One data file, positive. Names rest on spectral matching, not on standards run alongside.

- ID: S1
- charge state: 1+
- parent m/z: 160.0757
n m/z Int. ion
1 160.074 100.0 C10H10NO+ precursor
2 115.053 52.3 C9H7+ loss of CH3NO
3 130.064 40.4 C9H8N+ loss of CH2O
4 132.081 36.2 C9H10N+ loss of CO
5 105.068 34.0 C8H9+ loss of C2HNO
6 117.058 33.0
7 142.062 32.0
8 141.056 16.0
9 133.054 14.3
10 103.053 14.0 C8H7+ loss of C2H3NO
11 143.072 12.6
12 131.069 10.8
13 97.968 10.6
14 99.023 10.5
15 145.053 10.0
16 131.048 9.9 C9H7O+ loss of CH3N
17 144.048 9.8
18 116.049 9.3 C8H6N+ loss of C2H4O
Call: The ion is C10H10NO+. (p = 1.00). RT 0.4 min.

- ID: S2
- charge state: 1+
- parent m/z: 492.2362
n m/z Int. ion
1 216.032 100.0 C8H10NO4S+
2 260.167 78.1 C13H26NO2S+
3 148.042 75.2 C5H10NO2S+
4 417.203 49.5 C19H33N2O6S+ loss of C2H5NO2
5 144.010 38.7 C5H6NO2S+
6 234.044 37.5 C8H12NO5S+
7 130.031 31.3 C5H8NOS+
8 363.195 27.0 C16H31N2O5S+
9 105.001 26.1 C3H5O2S+
10 116.017 25.3 C4H6NOS+
11 233.059 22.2
12 113.006 15.4 C5H5OS+
13 181.061 14.1 C8H9N2O3+
14 131.013 13.3
15 162.022 12.6 C5H8NO3S+
16 418.205 12.3
17 251.068 11.9
18 158.027 10.5 C6H8NO2S+
Call: C21H38N3O8S+; most likely C21H37N3O8S as [M+H]+. No structure assigned. Class: Carboxylic acids and derivatives. (p = 0.94). RT 6.1 min.
Structure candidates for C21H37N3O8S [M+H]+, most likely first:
CCCCCCCCOC(=O)CCSCC(NC(=O)CCC(N)C(=O)O)C(=O)NCC(=O)O (in silico) (11%)
CCCCC(CC)COC(=O)CCSCC(NC(=O)CCC(N)C(=O)O)C(=O)NCC(=O)O (in silico) (6%)
other (83%)

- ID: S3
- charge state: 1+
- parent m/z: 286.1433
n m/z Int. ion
1 201.055 100.0 C12H9O3+ loss of C5H11N
2 171.044 56.0 C11H7O2+
3 173.059 32.5 C11H9O2+
4 143.049 28.2 C10H7O+
5 115.054 26.3 C9H7+
6 286.140 19.5 C17H20NO3+ precursor
7 144.054 18.2
8 135.044 15.1 C8H7O2+
9 202.055 13.5
10 199.935 12.2
11 136.044 11.3
12 131.083 11.0
13 222.028 11.0
14 160.054 10.8
15 256.150 10.8
16 131.996 10.5
17 201.972 10.5
18 197.911 10.2
Call: The ion is C17H20NO3+. Class: Benzodioxoles. (p = 1.00). RT 7.2 min.

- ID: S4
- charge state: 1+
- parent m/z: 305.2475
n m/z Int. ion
1 133.101 100.0 C10H13+
2 105.070 98.9 C8H9+
3 119.086 89.4 C9H11+
4 91.052 78.8
5 121.100 78.0 C9H13+
6 107.085 68.2 C8H11+
7 147.117 67.7 C11H15+
8 135.117 63.4 C10H15+
9 117.068 52.8
10 305.245 51.0 C20H33O2+ precursor
11 161.132 50.7 C12H17+
12 221.154 47.6 C14H21O2+ loss of C6H12
13 161.095 45.1 C11H13O+
14 129.069 44.9
15 145.099 44.9
16 131.085 43.9 C10H11+
17 207.138 43.4 C13H19O2+ loss of C7H14
18 95.086 43.2 C7H11+
Call: [M+H]+ of C20H32O2. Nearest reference: FA 20:4; the fit is partial. Double-bond position and branching are not determined. (fatty acid). RT 10.9 min.

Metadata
Organism: Homo sapiens
Mass spectrometer: maXis
Preparation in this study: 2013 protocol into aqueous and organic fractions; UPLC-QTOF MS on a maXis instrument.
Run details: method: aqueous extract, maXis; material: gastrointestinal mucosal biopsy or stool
Project: Human dataset
Tags: Human, Gastrointestinal tract
